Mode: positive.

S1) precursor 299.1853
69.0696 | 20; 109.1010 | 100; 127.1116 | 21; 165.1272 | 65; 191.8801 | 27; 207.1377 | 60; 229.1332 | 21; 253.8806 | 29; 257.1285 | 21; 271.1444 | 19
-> Ion formula C16H27O5+; adduct and structure open. RT = 7.1 min.
Fragment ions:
- 69.0696: C5H9+
- 109.1010: C8H13+
- 127.1116: C8H15O+
- 165.1272: C11H17O+
- 207.1377: C13H19O2+ (C3H8O3 lost)

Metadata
Mass spectrometer: Orbitrap Fusion Lumos
Method: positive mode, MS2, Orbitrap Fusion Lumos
Material: algal extract
Dataset: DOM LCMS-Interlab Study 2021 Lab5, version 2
